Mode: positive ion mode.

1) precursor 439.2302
439.2337  100 (C21H36NaO8+ precursor) | 381.1884  17 (C18H30NaO7+ (C3H6O lost)) | 267.1210  15 (C12H20NaO5+) | 123.0420  11 (C5H8NaO2+) | 351.1761  7 | 209.0780  7 (C9H14NaO4+) | 89.0603  7 (C4H9O2+) | 195.0995  6 (C9H16NaO3+) | 123.0804  6 | 181.0834  6 (C8H14NaO3+) | 295.1499  5 | 237.1080  5 | 379.2077  5 | 223.0936  5 (C10H16NaO4+) | 179.1053  5 (C9H16NaO2+) | 99.0446  5 (C5H7O2+) | 351.2144  5 (C18H32NaO5+ (C3H4O3 lost)) | 137.0574  4 (C6H10NaO2+) | 293.1361  4 (C14H22NaO5+) | 179.0681  4 (C8H12NaO3+) | 177.0881  4 | 421.2213  4 (C21H34NaO7+ (H2O lost)) | 293.1688  4 | 163.0734  3 (C8H12NaO2+) | 97.0654  3 (C6H9O+) | 121.0631  3 (C6H10NaO+) | 281.1351  3 | 83.0861  3 (C6H11+)
ID: C21H36NaO8+; most likely C21H36O8 as [M+Na]+. No structure assigned. RT = 14.7 min

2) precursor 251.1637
123.0805  100 | 193.0837  55 | 251.1641  46 (C15H23O3+ precursor) | 121.1012  38 | 109.1014  35 (C8H13+) | 107.0858  31 (C8H11+) | 177.0908  30 (C11H13O2+ (C4H10O lost)) | 95.0860  29 (C7H11+) | 193.1219  29 | 167.1064  29 (C10H15O2+ (C5H8O lost)) | 125.0597  28 (C7H9O2+) | 97.0653  28 (C6H9O+) | 191.1428  28 (C13H19O+ (C2H4O2 lost)) | 111.0443  27 (C6H7O2+) | 113.0600  27 (C6H9O2+) | 137.0959  27 (C9H13O+) | 109.0651  26 (C7H9O+) | 149.0961  26 (C10H13O+) | 69.0706  25 (C5H9+) | 233.1536  25 (C15H21O2+ (H2O lost)) | 119.0856  25 (C9H11+) | 147.1166  24 (C11H15+) | 83.0861  23 (C6H11+) | 59.0500  22 (C3H7O+) | 187.1481  22 (C14H19+ (CH2O2 + H2O lost)) | 81.0705  21 (C6H9+) | 159.1165  21 (C12H15+ (C3H8O3 lost)) | 133.1010  21
ID: C15H23O3+; most likely C15H22O3 as [M+H]+. No structure assigned. RT = 14.5 min

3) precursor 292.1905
219.1376  100 (C14H19O2+ (C3H7NO lost)) | 74.0607  57 (C3H8NO+) | 292.1902  42 (C17H26NO3+ precursor) | 123.0805  31 | 109.1014  18 (C8H13+) | 95.0859  13 (C7H11+) | 121.1012  12 | 220.1420  12 | 107.0858  11 (C8H11+) | 163.0751  11 (C10H11O2+) | 69.0706  9 (C5H9+) | 109.0650  9 (C7H9O+) | 97.0652  8 (C6H9O+) | 137.0958  7 (C9H13O+) | 177.0908  7 (C11H13O2+) | 81.0704  7 (C6H9+) | 123.1169  7 (C9H15+) | 149.0957  7 (C10H13O+) | 113.0600  7 (C6H9O2+) | 275.2001  6 | 119.0856  6 (C9H11+) | 135.0805  6 (C9H11O+) | 163.1118  6 (C11H15O+) | 83.0861  6 (C6H11+) | 111.0806  6 (C7H11O+) | 57.0707  5 (C4H9+) | 274.1798  5 (C17H24NO2+ (H2O lost)) | 175.1116  5 (C12H15O+)
ID: The ion is C17H26NO3+. RT = 14.6 min

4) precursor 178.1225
178.1223  100 (C11H16NO+ precursor) | 137.0959  28 (C9H13O+ (C2H3N lost)) | 119.0493  14 (C8H7O+ (C3H9N lost)) | 121.1013  8 | 119.0856  6 (C9H11+ (C2H5NO lost)) | 58.0660  6 (C3H8N+) | 161.0959  6 (C11H13O+ (NH3 lost)) | 159.1167  5 | 91.0546  5 (C7H7+ (C4H9NO lost)) | 133.1010  4 | 95.0859  4 (C7H11+ (C4H5NO lost)) | 109.1015  4 (C8H13+ (C3H3NO lost)) | 121.0649  4 (C8H9O+ (C3H7N lost)) | 107.0859  3 (C8H11+ (C3H5NO lost)) | 135.1166  3 (C10H15+ (HNCO lost)) | 148.1117  3 (C10H14N+ (CH2O lost)) | 136.0883  3 (C9H12O+•) | 105.0702  3 (C8H9+ (C3H7NO lost)) | 93.0703  3 (C7H9+ (C4H7NO lost)) | 135.0803  2 (C9H11O+ (C2H5N lost)) | 121.0886  2 | 135.1041  2 | 123.0806  2 | 151.1113  2 | 109.0651  2 (C7H9O+ (C4H7N lost)) | 161.1325  2 | 123.1169  2 (C9H15+ (C2HNO lost)) | 160.1113  2
ID: The ion is C11H16NO+. RT = 14.6 min

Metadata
Listed for the study as a whole: Synechococcus, environmental samples
Mass spectrometer: Q Exactive
Method: Pos mode, MS2
Material: marine DOM
Data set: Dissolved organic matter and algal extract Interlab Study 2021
Tags: Marine water, Phytoplankton
